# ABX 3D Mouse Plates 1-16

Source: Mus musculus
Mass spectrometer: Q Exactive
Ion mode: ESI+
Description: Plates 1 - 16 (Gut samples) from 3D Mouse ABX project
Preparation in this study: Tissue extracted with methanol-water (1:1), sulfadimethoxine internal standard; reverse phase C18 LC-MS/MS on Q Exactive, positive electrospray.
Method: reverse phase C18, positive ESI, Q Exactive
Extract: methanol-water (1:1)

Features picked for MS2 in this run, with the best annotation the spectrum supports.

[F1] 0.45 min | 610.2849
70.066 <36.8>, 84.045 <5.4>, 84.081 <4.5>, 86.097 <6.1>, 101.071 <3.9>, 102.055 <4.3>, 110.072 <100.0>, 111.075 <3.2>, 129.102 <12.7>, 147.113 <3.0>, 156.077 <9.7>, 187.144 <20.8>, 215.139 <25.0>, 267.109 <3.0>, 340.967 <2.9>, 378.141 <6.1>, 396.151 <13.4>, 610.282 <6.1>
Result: C26H40N7O10+; most likely C26H39N7O10 as [M+H]+. No structure assigned. Class: Polypeptides.
Candidates for C26H39N7O10 [M+H]+, with the chance of each: CC(C)C(NC(=O)C1CCCN1C(=O)C(Cc1cnc[nH]1)NC(=O)C(CCC(=O)O)NC(=O)C(N)CCC(=O)O)C(=O)O (in silico), p=20% | other, p=80%

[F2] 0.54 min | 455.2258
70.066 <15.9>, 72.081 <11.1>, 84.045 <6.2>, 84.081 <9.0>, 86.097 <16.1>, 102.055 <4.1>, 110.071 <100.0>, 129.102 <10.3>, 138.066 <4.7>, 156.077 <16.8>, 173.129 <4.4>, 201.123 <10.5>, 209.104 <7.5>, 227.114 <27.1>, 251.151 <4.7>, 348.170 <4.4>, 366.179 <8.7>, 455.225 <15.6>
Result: C19H31N6O7+; most likely C19H30N6O7 as [M+H]+. No structure assigned. Class: Polypeptides.

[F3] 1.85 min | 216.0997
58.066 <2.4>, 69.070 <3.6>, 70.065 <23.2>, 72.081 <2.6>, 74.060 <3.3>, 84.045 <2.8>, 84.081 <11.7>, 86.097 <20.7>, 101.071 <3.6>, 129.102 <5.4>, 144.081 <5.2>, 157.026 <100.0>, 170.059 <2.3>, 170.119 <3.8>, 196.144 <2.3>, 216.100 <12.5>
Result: Ion formula C11H15NNaO2+; adduct and structure open. Another ion of the same compound would help confirm this.

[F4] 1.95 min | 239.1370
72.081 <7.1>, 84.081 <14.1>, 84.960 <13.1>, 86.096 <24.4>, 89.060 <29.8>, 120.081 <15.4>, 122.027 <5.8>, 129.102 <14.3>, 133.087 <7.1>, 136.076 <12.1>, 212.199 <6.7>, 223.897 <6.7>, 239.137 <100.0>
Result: C10H20N2NaO3+; most likely C10H20N2O3 as [M+Na]+. No structure assigned. Class: Carboxylic acids and derivatives. Another ion of the same compound would help confirm this.

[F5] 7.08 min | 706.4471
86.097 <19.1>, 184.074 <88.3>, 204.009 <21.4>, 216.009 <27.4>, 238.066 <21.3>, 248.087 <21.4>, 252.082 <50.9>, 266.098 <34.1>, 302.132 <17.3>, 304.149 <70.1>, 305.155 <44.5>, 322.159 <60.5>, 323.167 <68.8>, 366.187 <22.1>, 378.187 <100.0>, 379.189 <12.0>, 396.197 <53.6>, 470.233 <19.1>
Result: Level 4: C39H65NO8P+.

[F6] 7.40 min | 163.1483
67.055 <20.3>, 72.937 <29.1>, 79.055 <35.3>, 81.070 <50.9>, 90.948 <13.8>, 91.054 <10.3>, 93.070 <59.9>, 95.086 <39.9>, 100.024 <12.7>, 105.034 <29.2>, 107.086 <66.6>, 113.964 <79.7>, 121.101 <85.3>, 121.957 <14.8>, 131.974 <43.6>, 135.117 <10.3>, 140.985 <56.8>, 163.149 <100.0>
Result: Ion formula C12H19+; adduct and structure open.

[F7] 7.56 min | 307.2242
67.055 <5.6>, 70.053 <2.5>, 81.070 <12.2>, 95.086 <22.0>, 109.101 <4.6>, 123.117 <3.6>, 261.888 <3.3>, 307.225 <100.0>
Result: Ion formula C17H32NaO3+; adduct and structure open. Another ion of the same compound would help confirm this.

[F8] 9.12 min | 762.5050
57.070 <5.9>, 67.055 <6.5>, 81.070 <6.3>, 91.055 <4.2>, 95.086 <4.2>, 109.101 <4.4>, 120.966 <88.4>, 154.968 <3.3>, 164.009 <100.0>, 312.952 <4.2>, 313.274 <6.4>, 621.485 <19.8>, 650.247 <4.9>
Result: C41H74NNaO8P+; most likely C41H74NO8P as [M+Na]+. No structure assigned. Class: Glycerophospholipids.

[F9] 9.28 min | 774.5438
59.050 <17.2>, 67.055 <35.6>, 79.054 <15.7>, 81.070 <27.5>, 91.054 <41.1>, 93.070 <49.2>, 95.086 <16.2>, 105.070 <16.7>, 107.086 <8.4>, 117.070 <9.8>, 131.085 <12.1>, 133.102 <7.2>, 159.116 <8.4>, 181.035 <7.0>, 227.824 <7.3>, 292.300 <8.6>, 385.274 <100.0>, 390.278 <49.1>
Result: Ion formula C45H77NO7P+; adduct and structure open. Class: Glycerophospholipids.

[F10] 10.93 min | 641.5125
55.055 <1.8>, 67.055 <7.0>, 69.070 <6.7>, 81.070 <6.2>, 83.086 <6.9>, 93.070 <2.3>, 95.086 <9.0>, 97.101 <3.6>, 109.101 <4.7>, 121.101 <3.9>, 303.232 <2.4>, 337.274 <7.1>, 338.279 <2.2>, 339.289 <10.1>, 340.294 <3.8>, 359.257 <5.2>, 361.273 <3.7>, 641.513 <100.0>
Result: C39H70NaO5+; most likely C39H70O5 as [M+Na]+. No structure assigned. Class: Glycerolipids.
